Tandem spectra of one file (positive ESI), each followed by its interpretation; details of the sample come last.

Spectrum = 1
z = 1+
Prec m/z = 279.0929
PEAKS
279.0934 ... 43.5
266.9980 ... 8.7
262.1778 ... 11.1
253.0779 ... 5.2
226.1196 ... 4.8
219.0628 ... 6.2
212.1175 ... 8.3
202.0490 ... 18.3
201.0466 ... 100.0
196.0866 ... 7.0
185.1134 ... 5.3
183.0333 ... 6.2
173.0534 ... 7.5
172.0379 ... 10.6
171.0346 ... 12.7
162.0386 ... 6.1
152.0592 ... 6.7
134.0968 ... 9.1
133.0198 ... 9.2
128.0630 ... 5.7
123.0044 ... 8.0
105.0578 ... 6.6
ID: Triphenylphosphine oxide, O=P(c1ccccc1)(c1ccccc1)c1ccccc1; C18H15OP, [M+H]+. No standard was run. Likely class: Benzene and substituted derivatives. tR 765 s. Collision energy 15.
Fragment ions: 201.0466: C12H10OP+ (*P(=O)(c1ccccc1)c1ccccc1); 253.0779: C16H14OP+; 279.0934: C18H16OP+ precursor
Structure candidates for C18H15OP [M+H]+, most likely first: Triphenylphosphine oxide, O=P(c1ccccc1)(c1ccccc1)c1ccccc1: 96%; other: 4%

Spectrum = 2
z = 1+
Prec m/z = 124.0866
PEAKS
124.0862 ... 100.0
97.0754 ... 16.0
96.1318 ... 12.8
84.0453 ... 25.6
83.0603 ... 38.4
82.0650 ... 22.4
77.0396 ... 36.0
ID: Composition C6H10N3+; not identified further. tR 700 s. Collision energy 15.
Fragment ions: 82.0650: C5H8N+; 83.0603: C4H7N2+; 97.0754: C5H9N2+; 124.0862: C6H10N3+ precursor

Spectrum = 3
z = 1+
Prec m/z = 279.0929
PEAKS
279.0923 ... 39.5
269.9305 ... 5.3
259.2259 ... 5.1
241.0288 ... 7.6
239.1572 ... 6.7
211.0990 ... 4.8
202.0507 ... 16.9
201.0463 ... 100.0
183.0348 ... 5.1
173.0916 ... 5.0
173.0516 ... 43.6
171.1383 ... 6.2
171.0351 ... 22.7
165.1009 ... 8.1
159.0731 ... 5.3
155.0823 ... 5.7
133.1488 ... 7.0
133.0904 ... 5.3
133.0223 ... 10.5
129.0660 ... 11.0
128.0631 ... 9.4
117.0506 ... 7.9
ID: Triphenylphosphine oxide, O=P(c1ccccc1)(c1ccccc1)c1ccccc1; C18H15OP, [M+H]+. No standard was run. tR 726 s. Collision energy 15.
Fragment ions: 201.0463: C12H10OP+ (*P(=O)(c1ccccc1)c1ccccc1); 279.0923: C18H16OP+ precursor
Structure candidates for C18H15OP [M+H]+, most likely first: Triphenylphosphine oxide, O=P(c1ccccc1)(c1ccccc1)c1ccccc1: 100%; other: 0%

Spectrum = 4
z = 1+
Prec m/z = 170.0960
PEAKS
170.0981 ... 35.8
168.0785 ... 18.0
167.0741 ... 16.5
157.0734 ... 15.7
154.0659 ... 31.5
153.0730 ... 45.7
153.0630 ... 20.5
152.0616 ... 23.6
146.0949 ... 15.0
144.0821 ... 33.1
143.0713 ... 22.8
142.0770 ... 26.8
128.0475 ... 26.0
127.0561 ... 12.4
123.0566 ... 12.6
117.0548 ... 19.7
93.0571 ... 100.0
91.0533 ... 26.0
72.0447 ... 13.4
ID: Composition C12H12N+; not identified further. tR 721 s. Collision energy 15.
Fragment ions: 91.0533: C7H7+; 93.0571: C6H7N+•; 142.0770: C11H10+•; 144.0821: C10H10N+; 152.0616: C12H8+•; 154.0659: C11H8N+; 170.0981: C12H12N+ precursor

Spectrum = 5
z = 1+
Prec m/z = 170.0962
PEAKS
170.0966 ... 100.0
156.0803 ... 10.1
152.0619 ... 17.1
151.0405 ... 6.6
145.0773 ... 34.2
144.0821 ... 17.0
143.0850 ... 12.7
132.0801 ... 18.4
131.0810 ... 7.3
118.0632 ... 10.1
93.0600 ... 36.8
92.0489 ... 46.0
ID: Composition C12H12N+; not identified further. tR 670 s. Collision energy 15.
Fragment ions: 92.0489: C6H6N+; 132.0801: C9H10N+; 143.0850: C11H11+; 144.0821: C10H10N+; 152.0619: C12H8+•; 156.0803: C11H10N+; 170.0966: C12H12N+ precursor

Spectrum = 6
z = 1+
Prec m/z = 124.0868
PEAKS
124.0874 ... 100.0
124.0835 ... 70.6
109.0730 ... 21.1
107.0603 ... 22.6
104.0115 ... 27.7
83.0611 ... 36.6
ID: Composition C6H10N3+; not identified further. tR 656 s. Collision energy 15.
Fragment ions: 83.0611: C4H7N2+; 107.0603: C6H7N2+; 124.0874: C6H10N3+ precursor

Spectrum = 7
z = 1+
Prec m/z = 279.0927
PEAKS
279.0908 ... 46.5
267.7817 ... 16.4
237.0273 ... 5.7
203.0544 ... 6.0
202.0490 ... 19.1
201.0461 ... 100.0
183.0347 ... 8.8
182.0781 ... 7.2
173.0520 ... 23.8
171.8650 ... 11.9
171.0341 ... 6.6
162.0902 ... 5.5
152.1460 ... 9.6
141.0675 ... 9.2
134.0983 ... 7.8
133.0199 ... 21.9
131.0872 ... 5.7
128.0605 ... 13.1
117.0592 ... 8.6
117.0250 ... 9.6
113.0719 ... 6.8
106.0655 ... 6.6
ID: Triphenylphosphine oxide, O=P(c1ccccc1)(c1ccccc1)c1ccccc1; C18H15OP, [M+H]+. No standard was run. Likely class: Benzene and substituted derivatives. tR 733 s. Collision energy 15.
Fragment ions: 201.0461: C12H10OP+ (*P(=O)(c1ccccc1)c1ccccc1); 279.0908: C18H16OP+ precursor
Structure candidates for C18H15OP [M+H]+, most likely first: Triphenylphosphine oxide, O=P(c1ccccc1)(c1ccccc1)c1ccccc1: 100%; other: 0%

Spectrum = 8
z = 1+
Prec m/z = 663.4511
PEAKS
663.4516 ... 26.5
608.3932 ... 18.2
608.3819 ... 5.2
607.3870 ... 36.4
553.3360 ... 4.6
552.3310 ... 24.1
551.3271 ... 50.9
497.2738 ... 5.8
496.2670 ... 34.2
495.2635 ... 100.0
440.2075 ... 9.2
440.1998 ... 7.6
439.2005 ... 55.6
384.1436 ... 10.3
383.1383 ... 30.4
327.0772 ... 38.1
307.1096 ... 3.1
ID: C42H63O4P, seen as [M+H]+. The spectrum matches Tris(2,4-di-tert-butylphenyl)phosphate, CC(C)(C)c1ccc(OP(=O)(Oc2ccc(C(C)(C)C)cc2C(C)(C)C)Oc2ccc(C(C)(C)C)cc2C(C)(C)C)c(C(C)(C)C)c1 (MSI level 2). Belongs to Organic phosphoric acids and derivatives. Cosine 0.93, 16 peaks. tR 688 s. Collision energy 15.
Fragment ions: 327.0772: C18H16O4P+; 495.2635: C30H40O4P+; 551.3271: C34H48O4P+; 663.4516: C42H64O4P+ precursor

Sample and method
Instrument: Waters SYNAPT G2-S
